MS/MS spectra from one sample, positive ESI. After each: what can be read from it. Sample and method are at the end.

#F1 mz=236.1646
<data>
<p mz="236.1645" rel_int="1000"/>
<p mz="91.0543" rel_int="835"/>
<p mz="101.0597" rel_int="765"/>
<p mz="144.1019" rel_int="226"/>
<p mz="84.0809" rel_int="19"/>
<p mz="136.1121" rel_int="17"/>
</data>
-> The ion is C14H22NO2+. Estimated probability 0.99. RT = 206 s.
Assigned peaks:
236.1645 C14H22NO2+ (precursor)
144.1019 C7H14NO2+ (loss of C7H8)
101.0597 C5H9O2+
91.0543 C7H7+

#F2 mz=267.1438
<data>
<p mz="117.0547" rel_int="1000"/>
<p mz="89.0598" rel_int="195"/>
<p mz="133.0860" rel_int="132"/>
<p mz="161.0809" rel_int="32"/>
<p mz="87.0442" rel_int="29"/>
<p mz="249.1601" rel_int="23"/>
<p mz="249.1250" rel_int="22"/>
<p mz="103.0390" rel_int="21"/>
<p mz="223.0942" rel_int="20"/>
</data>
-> Likely formula C11H22O7 ([M+H]+, ion C11H23O7+). Class: Carboxylic acids and derivatives. Estimated probability 0.99. RT = 207 s.
Assigned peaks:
133.0860 C6H13O3+
117.0547 C5H9O3+
89.0598 C4H9O2+
Ranked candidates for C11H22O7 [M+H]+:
37% COC(=O)COCCOCCOCCOCCO
63% none of these

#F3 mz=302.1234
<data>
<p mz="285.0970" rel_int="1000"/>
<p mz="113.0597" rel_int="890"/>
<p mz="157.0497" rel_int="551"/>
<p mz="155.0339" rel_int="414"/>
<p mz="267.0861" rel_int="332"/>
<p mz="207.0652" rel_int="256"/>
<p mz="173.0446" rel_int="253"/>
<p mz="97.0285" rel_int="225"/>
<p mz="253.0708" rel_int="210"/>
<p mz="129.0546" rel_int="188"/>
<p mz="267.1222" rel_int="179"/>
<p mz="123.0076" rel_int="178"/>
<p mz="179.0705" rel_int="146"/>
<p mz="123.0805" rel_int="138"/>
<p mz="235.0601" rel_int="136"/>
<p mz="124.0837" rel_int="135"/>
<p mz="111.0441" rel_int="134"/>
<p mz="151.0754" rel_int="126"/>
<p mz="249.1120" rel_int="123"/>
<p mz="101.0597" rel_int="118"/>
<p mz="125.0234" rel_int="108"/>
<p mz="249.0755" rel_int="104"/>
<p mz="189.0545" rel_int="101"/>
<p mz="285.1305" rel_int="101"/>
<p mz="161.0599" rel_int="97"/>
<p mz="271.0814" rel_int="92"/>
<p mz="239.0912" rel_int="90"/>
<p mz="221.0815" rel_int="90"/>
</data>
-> Likely formula C13H16O7 ([M+NH4]+, ion C13H20NO7+). Estimated probability 0.98. RT = 208 s.
Assigned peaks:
285.0970 C13H17O7+ (loss of NH3)
271.0814 C12H15O7+ (loss of CH5N)
267.0861 C13H15O6+ (loss of H2O + NH3)
253.0708 C12H13O6+ (loss of CH7NO)
249.0755 C13H13O5+ (loss of 2 H2O + NH3)
239.0912 C12H15O5+ (loss of CH5NO2)
235.0601 C12H11O5+ (loss of CH9NO2)
221.0815 C12H13O4+ (loss of CH7NO3)
207.0652 C11H11O4+ (loss of C2H9NO3)
189.0545 C11H9O3+
179.0705 C10H11O3+
173.0446 C7H9O5+
161.0599 C10H9O2+
157.0497 C7H9O4+
155.0339 C7H7O4+
151.0754 C9H11O2+
129.0546 C6H9O3+
125.0234 C6H5O3+
123.0805 C8H11O+
113.0597 C6H9O2+
111.0441 C6H7O2+
101.0597 C5H9O2+
97.0285 C5H5O2+

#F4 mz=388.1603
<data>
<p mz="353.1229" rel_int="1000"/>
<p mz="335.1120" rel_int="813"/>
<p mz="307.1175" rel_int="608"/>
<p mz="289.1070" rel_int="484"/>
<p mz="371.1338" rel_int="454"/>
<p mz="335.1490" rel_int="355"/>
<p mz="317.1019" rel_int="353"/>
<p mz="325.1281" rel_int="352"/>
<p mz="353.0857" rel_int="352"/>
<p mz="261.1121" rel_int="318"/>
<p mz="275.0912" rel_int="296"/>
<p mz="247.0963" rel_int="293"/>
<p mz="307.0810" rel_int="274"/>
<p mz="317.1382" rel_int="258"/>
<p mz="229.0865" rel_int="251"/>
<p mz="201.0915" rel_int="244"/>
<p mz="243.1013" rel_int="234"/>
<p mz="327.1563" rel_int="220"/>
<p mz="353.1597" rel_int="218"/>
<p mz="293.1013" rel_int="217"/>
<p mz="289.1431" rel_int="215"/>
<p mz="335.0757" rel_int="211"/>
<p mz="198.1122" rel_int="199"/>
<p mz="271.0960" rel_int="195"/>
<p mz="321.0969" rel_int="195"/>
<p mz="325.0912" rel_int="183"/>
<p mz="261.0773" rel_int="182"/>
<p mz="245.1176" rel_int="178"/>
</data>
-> Likely formula C17H22O9 ([M+NH4]+, ion C17H26NO9+). Estimated probability 0.96. RT = 209 s.
Assigned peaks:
371.1338 C17H23O9+ (loss of NH3)
353.1229 C17H21O8+ (loss of H2O + NH3)
335.1120 C17H19O7+ (loss of 2 H2O + NH3)
325.1281 C16H21O7+ (loss of CH5NO2)
325.0912 C15H17O8+ (loss of C2H9NO)
321.0969 C16H17O7+ (loss of CH9NO2)
317.1019 C17H17O6+ (loss of H9NO3)
307.1175 C16H19O6+ (loss of CH7NO3)
307.0810 C15H15O7+ (loss of C2H11NO2)
293.1013 C15H17O6+ (loss of C2H9NO3)
289.1070 C16H17O5+ (loss of CH9NO4)
275.0912 C15H15O5+
271.0960 C16H15O4+
261.1121 C15H17O4+
247.0963 C14H15O4+
245.1176 C15H17O3+
243.1013 C15H15O3+
229.0865 C14H13O3+
201.0915 C13H13O2+
198.1122 C10H16NO3+

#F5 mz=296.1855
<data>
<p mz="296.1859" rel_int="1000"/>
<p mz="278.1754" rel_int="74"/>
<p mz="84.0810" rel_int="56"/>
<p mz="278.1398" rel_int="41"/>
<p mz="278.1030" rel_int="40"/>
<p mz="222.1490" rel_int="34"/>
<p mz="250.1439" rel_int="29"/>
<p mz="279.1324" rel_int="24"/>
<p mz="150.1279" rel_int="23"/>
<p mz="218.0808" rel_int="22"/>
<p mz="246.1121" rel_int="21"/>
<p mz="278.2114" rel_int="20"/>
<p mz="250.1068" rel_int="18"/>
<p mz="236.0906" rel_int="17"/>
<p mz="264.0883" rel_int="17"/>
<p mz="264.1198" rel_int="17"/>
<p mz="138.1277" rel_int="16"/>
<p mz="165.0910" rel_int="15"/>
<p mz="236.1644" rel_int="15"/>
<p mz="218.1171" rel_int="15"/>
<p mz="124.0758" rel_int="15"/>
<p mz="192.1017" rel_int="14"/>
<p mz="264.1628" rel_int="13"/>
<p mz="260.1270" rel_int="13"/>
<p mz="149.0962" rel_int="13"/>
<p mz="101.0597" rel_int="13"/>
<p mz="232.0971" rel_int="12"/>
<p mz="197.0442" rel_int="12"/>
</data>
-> The ion is C16H26NO4+. Estimated probability 0.93. RT = 210 s.
Assigned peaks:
296.1859 C16H26NO4+ (precursor)
278.1754 C16H24NO3+ (loss of H2O)
250.1439 C14H20NO3+ (loss of C2H6O)
236.1644 C14H22NO2+ (loss of C2H4O2)
222.1490 C13H20NO2+ (loss of C3H6O2)
218.1171 C13H16NO2+ (loss of C3H10O2)
192.1017 C11H14NO2+
165.0910 C10H13O2+
150.1279 C10H16N+
149.0962 C10H13O+
138.1277 C9H16N+
124.0758 C7H10NO+
101.0597 C5H9O2+
84.0810 C5H10N+

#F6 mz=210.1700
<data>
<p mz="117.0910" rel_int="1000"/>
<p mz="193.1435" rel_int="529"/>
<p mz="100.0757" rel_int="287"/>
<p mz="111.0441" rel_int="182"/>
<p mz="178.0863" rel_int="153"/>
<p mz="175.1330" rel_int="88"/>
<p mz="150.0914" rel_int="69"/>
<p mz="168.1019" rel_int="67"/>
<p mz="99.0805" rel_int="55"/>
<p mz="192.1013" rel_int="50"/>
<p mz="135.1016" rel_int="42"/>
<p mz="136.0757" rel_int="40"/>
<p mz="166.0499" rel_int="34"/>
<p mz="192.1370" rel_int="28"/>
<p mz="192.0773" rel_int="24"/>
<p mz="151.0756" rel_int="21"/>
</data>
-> The ion is C9H24NO4+. Class: Organooxygen compounds. Estimated probability 1.00. RT = 211 s.
Assigned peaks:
193.1435 C9H21O4+ (loss of NH3)
175.1330 C9H19O3+ (loss of H2O + NH3)
135.1016 C6H15O3+ (loss of C3H9NO)
117.0910 C6H13O2+ (loss of C3H11NO2)
99.0805 C6H11O+

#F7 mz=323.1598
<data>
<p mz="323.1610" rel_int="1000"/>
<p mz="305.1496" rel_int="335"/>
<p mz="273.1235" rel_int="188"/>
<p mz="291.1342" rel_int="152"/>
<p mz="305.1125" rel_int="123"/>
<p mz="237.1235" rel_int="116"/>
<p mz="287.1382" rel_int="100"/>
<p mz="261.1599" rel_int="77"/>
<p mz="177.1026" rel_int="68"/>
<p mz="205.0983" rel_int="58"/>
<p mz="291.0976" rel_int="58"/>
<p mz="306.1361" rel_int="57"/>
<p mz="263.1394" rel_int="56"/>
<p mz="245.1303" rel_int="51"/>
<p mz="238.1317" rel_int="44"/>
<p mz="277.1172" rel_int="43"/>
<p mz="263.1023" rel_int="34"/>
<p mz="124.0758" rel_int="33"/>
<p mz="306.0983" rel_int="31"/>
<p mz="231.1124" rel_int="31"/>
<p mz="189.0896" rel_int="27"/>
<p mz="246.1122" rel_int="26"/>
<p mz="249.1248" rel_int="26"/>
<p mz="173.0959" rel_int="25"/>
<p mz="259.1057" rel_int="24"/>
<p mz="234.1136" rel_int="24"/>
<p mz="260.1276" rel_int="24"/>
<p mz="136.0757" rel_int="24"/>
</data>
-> Best ion formula, uncertain: C16H23N2O5+. Estimated probability 0.81. RT = 212 s.
Assigned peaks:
323.1610 C16H23N2O5+ (precursor)
305.1496 C16H21N2O4+ (loss of H2O)
291.1342 C15H19N2O4+ (loss of CH4O)
273.1235 C15H17N2O3+ (loss of CH6O2)
263.1394 C14H19N2O3+ (loss of C2H4O2)
263.1023 C13H15N2O4+ (loss of C3H8O)
261.1599 C15H21N2O2+ (loss of CH2O3)
260.1276 C15H18NO3+ (loss of CH5NO2)
246.1122 C14H16NO3+ (loss of C2H7NO2)
238.1317 C12H18N2O3+•
237.1235 C12H17N2O3+ (loss of C4H6O2)
234.1136 C13H16NO3+ (loss of C3H7NO2)
231.1124 C13H15N2O2+ (loss of C3H8O3)
205.0983 C11H13N2O2+
177.1026 C10H13N2O+
173.0959 C12H13O+
136.0757 C8H10NO+
124.0758 C7H10NO+

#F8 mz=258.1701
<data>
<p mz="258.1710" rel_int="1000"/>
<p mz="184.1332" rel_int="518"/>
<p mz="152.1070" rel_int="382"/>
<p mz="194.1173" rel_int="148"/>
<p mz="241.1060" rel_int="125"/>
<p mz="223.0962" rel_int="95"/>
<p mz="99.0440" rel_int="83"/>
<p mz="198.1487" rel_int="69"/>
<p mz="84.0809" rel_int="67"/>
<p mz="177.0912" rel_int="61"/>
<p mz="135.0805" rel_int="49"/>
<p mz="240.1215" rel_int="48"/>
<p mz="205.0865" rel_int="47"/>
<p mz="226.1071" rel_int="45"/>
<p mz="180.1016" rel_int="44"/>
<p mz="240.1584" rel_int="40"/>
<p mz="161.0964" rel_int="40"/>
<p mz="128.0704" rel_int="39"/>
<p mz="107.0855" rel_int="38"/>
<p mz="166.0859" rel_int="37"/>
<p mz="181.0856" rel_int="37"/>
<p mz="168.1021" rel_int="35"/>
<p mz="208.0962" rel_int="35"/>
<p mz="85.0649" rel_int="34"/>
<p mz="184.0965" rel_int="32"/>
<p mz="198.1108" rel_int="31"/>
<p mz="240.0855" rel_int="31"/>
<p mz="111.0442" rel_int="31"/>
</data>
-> Best ion formula, uncertain: C13H24NO4+. Estimated probability 0.80. RT = 213 s.
Assigned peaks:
258.1710 C13H24NO4+ (precursor)
198.1487 C11H20NO2+ (loss of C2H4O2)
194.1173 C11H16NO2+ (loss of C2H8O2)
184.1332 C10H18NO2+ (loss of C3H6O2)
184.0965 C9H14NO3+ (loss of C4H10O)
181.0856 C10H13O3+ (loss of C3H11NO)
180.1016 C10H14NO2+ (loss of C3H10O2)
177.0912 C11H13O2+ (loss of C2H11NO2)
168.1021 C9H14NO2+ (loss of C4H10O2)
161.0964 C11H13O+ (loss of C2H11NO3)
152.1070 C9H14NO+
135.0805 C9H11O+
128.0704 C6H10NO2+
111.0442 C6H7O2+
107.0855 C8H11+
99.0440 C5H7O2+
85.0649 C5H9O+
84.0809 C5H10N+

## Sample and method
Acquired on: Q Exactive
Study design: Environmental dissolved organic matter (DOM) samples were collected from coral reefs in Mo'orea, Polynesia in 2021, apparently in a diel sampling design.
Material: DOM standard
Run type: standard
Project: Moorea2021 Diel PearlJam Recharge
Tags: Coral reefs, DOM
Repository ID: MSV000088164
